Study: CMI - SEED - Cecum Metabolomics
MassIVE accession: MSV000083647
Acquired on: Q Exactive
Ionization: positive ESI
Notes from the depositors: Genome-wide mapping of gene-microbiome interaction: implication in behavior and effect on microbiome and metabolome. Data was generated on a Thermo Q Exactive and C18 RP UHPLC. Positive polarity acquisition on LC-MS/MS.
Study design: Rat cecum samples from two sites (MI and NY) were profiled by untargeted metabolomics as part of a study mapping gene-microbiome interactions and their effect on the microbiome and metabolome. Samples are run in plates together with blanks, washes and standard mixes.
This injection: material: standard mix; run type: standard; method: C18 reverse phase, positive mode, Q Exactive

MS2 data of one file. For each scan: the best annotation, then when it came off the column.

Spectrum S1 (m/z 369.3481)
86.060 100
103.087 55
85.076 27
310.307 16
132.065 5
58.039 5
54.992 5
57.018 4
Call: Ion C22H45N2O2+, likely [M+H]+ of C22H44N2O2; structure open. It comes off at 7.9 min.
Fragment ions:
- 85.076 C4H9N2+
- 86.060 C4H8NO+
- 103.087 C4H11N2O+
Ranked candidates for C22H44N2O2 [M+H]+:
- CCCCCCCCCCCCCCCCCC(=O)NCCNC(C)=O (in silico): 0.17
- none of these: 0.83

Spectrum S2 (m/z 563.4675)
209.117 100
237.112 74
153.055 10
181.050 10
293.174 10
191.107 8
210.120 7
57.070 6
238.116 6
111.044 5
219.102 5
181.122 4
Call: Ion formula C35H63O5+; adduct and structure open. It comes off at 10.3 min.
Fragment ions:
- 57.070 C4H9+
- 111.044 C6H7O2+
- 153.055 C8H9O3+
- 181.050 C9H9O4+
- 181.122 C11H17O2+
- 191.107 C12H15O2+
- 209.117 C12H17O3+
- 219.102 C13H15O3+
- 237.112 C13H17O4+
- 293.174 C17H25O4+

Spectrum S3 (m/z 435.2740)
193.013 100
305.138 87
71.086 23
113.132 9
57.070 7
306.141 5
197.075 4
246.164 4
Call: Ion C25H39O6+, likely [M+H]+ of C25H38O6; structure open. It comes off at 10.1 min.
Fragment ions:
- 57.070 C4H9+
- 71.086 C5H11+
- 113.132 C8H17+
- 193.013 C9H5O5+
- 305.138 C17H21O5+ (C8H18O lost)
Ranked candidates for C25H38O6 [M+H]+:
- 2,5-bis(2-ethylhexoxycarbonyl)benzoic acid, CCCCC(CC)COC(=O)c1ccc(C(=O)OCC(CC)CCCC)c(C(=O)O)c1: 0.10
- 2,4-Di-(2-ethylhexyl) trimellitate, CCCCC(CC)COC(=O)c1ccc(C(=O)O)c(C(=O)OCC(CC)CCCC)c1: 0.06
- 3,4-bis(2-ethylhexoxycarbonyl)benzoic acid, CCCCC(CC)COC(=O)c1ccc(C(=O)O)cc1C(=O)OCC(CC)CCCC: 0.06
- 2,5-bis(octoxycarbonyl)benzoic acid, CCCCCCCCOC(=O)c1ccc(C(=O)OCCCCCCCC)c(C(=O)O)c1: 0.04
- none of these: 0.74

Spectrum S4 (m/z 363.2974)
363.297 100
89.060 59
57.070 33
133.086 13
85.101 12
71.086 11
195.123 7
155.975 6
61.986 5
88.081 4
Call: Ion C20H40N2NaO2+, likely [M+Na]+ of C20H40N2O2; structure open. This ion alone may not settle the call. It comes off at 7.1 min.
Fragment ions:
- 57.070 C4H9+
- 71.086 C5H11+
- 85.101 C6H13+
- 363.297 C20H40N2NaO2+ (precursor)

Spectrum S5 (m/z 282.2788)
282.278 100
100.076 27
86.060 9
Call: Ion formula C18H36NO+; adduct and structure open. It comes off at 5.9 min.
Fragment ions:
- 86.060 C4H8NO+ (C14H28 lost)
- 100.076 C5H10NO+ (C13H26 lost)
- 282.278 C18H36NO+ (precursor)

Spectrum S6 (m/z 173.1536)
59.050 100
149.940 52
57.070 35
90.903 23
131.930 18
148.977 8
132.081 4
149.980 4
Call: Ion C10H21O2+, likely [M+H]+ of C10H20O2; structure open. It comes off at 5.7 min.
Fragment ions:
- 57.070 C4H9+ (C6H12O2 lost)
- 59.050 C3H7O+ (C7H14O lost)
Ranked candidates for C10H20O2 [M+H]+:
- Heptanal propyleneglycol acetal, CCCCCCC1OCC(C)O1: 0.44
- none of these: 0.56

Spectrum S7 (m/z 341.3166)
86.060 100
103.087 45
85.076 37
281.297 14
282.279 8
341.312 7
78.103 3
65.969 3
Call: Ion C20H41N2O2+, likely [M+H]+ of C20H40N2O2; structure open. It comes off at 7.1 min.
Fragment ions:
- 85.076 C4H9N2+
- 86.060 C4H8NO+
- 103.087 C4H11N2O+
- 282.279 C18H36NO+ (C2H5NO lost)
Ranked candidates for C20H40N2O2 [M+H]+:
- CCCCCCCCCCCCCCCC(=O)NCCNC(C)=O (in silico): 0.20
- none of these: 0.80

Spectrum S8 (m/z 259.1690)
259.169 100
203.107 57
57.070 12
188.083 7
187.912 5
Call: Ion formula C17H23O2+; adduct and structure open. It comes off at 5.9 min.
Fragment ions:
- 57.070 C4H9+
- 188.083 C12H12O2+•
- 203.107 C13H15O2+ (C4H8 lost)
- 259.169 C17H23O2+ (precursor)
